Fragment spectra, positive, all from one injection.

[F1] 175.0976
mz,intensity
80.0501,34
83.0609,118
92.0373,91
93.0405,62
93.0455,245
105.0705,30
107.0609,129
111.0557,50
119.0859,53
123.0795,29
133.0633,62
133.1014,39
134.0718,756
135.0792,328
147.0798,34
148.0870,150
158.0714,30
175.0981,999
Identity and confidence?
The ion is C9H11N4+. (p = 0.97). Retention time: 741 s.
Peak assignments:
  80.0501 C5H6N+ (loss of C4H5N3)
  83.0609 C4H7N2+ (loss of C5H4N2)
  92.0373 C5H4N2+•
  93.0455 C5H5N2+ (loss of C4H6N2)
  107.0609 C6H7N2+ (loss of C3H4N2)
  134.0718 C7H8N3+ (loss of C2H3N)
  135.0792 C7H9N3+•
  148.0870 C8H10N3+ (loss of HCN)
  175.0981 C9H11N4+ (precursor)

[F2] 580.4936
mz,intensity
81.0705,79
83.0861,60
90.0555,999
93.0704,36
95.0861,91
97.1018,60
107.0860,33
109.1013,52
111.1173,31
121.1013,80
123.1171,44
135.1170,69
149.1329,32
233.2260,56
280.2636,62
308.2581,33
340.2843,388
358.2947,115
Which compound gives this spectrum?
Ion C35H66NO5+, likely [M+H]+ of C35H65NO5; structure open. Likely class: Carboxylic acids and derivatives. (p = 0.99). Retention time: 771 s.
Peak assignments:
  81.0705 C6H9+
  83.0861 C6H11+
  90.0555 C3H8NO2+
  95.0861 C7H11+
  97.1018 C7H13+
  109.1013 C8H13+
  121.1013 C9H13+
  123.1171 C9H15+
  135.1170 C10H15+
  233.2260 C17H29+
  280.2636 C18H34NO+
  340.2843 C20H38NO3+
  358.2947 C20H40NO4+
Ranked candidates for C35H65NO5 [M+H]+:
  COC(=O)CNC(=O)CC(CCCCCCCCCCCC(C)C)OC(=O)CCC=CCCCCCCCC(C)C (46%)
  other (54%)

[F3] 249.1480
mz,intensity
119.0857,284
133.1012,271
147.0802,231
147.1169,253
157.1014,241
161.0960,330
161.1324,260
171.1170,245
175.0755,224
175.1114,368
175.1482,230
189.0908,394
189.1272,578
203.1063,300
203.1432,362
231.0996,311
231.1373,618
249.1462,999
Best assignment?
Formula C15H20O3, ion [M+H]+. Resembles parthenolide (C=C1C(=O)OC2C1CCC(C)=CCCC1(C)OC21) but not peak for peak; possibly an isomer. The isomer Damsin (C=C1C(=O)OC2C1CCC(C)C1CCC(=O)C12C) fits about as well. Compound class: Lipids and lipid-like molecules > Prenol lipids. Retention time: 806 s.
Peak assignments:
  119.0857 C9H11+
  133.1012 C10H13+
  147.0802 C10H11O+
  147.1169 C11H15+
  157.1014 C12H13+ (loss of C3H8O3)
  161.0960 C11H13O+ (loss of C4H8O2)
  161.1324 C12H17+ (loss of C3H4O3)
  171.1170 C13H15+ (loss of C2H6O3)
  175.0755 C11H11O2+ (loss of C4H10O)
  175.1114 C12H15O+ (loss of C3H6O2)
  175.1482 C13H19+ (loss of C2H2O3)
  189.0908 C12H13O2+ (loss of C3H8O)
  189.1272 C13H17O+ (loss of C2H4O2)
  203.1063 C13H15O2+ (loss of C2H6O)
  203.1432 C14H19O+ (loss of CH2O2)
  231.1373 C15H19O2+ (loss of H2O)
  249.1462 C15H21O3+ (precursor)

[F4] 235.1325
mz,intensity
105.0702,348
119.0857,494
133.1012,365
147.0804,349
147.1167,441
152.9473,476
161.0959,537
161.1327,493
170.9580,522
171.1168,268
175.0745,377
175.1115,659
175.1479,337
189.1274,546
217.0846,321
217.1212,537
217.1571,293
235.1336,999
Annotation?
The ion is C14H19O3+. (p = 1.00). Retention time: 808 s.
Peak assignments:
  105.0702 C8H9+
  119.0857 C9H11+
  133.1012 C10H13+
  147.0804 C10H11O+ (loss of C4H8O2)
  147.1167 C11H15+ (loss of C3H4O3)
  161.0959 C11H13O+ (loss of C3H6O2)
  161.1327 C12H17+ (loss of C2H2O3)
  171.1168 C13H15+ (loss of CH2O2 + H2O)
  175.1115 C12H15O+ (loss of C2H4O2)
  189.1274 C13H17O+ (loss of CH2O2)
  235.1336 C14H19O3+ (precursor)

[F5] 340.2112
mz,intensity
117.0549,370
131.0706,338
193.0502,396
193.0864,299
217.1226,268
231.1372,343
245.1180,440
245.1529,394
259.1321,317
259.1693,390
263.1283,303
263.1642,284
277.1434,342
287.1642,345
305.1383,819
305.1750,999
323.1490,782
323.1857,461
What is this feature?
The ion is C18H30NO5+. (p = 0.91). Retention time: 814 s.
Peak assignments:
  117.0549 C5H9O3+
  131.0706 C6H11O3+
  193.0864 C11H13O3+
  245.1180 C15H17O3+ (loss of C3H13NO2)
  245.1529 C16H21O2+ (loss of C2H9NO3)
  259.1693 C17H23O2+ (loss of CH7NO3)
  263.1283 C15H19O4+ (loss of C3H11NO)
  263.1642 C16H23O3+ (loss of C2H7NO2)
  277.1434 C16H21O4+ (loss of C2H9NO)
  287.1642 C18H23O3+ (loss of 2 H2O + NH3)
  305.1750 C18H25O4+ (loss of H2O + NH3)
  323.1857 C18H27O5+ (loss of NH3)

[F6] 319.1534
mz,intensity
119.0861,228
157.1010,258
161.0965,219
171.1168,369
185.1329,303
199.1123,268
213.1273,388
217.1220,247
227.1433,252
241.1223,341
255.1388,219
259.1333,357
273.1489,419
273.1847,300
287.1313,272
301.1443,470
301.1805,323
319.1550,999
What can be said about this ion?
The ion is C18H23O5+. (p = 1.00). Retention time: 827 s.
Peak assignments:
  119.0861 C9H11+
  157.1010 C12H13+
  161.0965 C11H13O+
  171.1168 C13H15+
  185.1329 C14H17+
  199.1123 C14H15O+
  213.1273 C15H17O+
  217.1220 C14H17O2+
  227.1433 C16H19O+ (loss of C2H4O4)
  241.1223 C16H17O2+ (loss of C2H6O3)
  255.1388 C17H19O2+ (loss of CH2O2 + H2O)
  259.1333 C16H19O3+ (loss of C2H4O2)
  273.1489 C17H21O3+ (loss of CH2O2)
  301.1443 C18H21O4+ (loss of H2O)
  319.1550 C18H23O5+ (precursor)

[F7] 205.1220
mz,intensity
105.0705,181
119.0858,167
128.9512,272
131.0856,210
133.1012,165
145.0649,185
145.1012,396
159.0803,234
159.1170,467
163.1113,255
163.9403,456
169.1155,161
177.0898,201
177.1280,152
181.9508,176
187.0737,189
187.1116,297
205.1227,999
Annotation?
The ion is C13H17O2+. (p = 1.00). Retention time: 856 s.
Peak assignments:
  105.0705 C8H9+
  119.0858 C9H11+ (loss of C4H6O2)
  131.0856 C10H11+ (loss of C3H6O2)
  133.1012 C10H13+ (loss of C3H4O2)
  145.0649 C10H9O+ (loss of C3H8O)
  145.1012 C11H13+ (loss of C2H4O2)
  159.0803 C11H11O+ (loss of C2H6O)
  159.1170 C12H15+ (loss of CH2O2)
  163.1113 C11H15O+ (loss of C2H2O)
  177.1280 C12H17O+ (loss of CO)
  187.1116 C13H15O+ (loss of H2O)
  205.1227 C13H17O2+ (precursor)

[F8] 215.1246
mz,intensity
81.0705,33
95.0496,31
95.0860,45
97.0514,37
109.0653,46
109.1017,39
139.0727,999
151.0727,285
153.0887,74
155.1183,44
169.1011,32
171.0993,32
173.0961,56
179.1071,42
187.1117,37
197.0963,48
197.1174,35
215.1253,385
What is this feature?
Ion C7H15N6O2+, likely [M+H]+ of C7H14N6O2; structure open. (p = 0.94). Retention time: 893 s.
Ranked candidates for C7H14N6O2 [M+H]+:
  2-N,2-N-bis(methoxymethyl)-1,3,5-triazine-2,4,6-triamine, COCN(COC)c1nc(N)nc(N)n1 (30%)
  2-N,4-N-bis(methoxymethyl)-1,3,5-triazine-2,4,6-triamine, COCNc1nc(N)nc(NCOC)n1 (30%)
  other (40%)

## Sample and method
Source given for the study: environmental samples
Instrument: Q Exactive
Preparation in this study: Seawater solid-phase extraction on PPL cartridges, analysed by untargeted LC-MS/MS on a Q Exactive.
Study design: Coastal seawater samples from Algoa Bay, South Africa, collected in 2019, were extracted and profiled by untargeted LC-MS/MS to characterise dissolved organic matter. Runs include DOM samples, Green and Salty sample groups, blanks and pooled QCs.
Extract: PPL solid-phase extraction
Material: coastal sea water DOM
Study: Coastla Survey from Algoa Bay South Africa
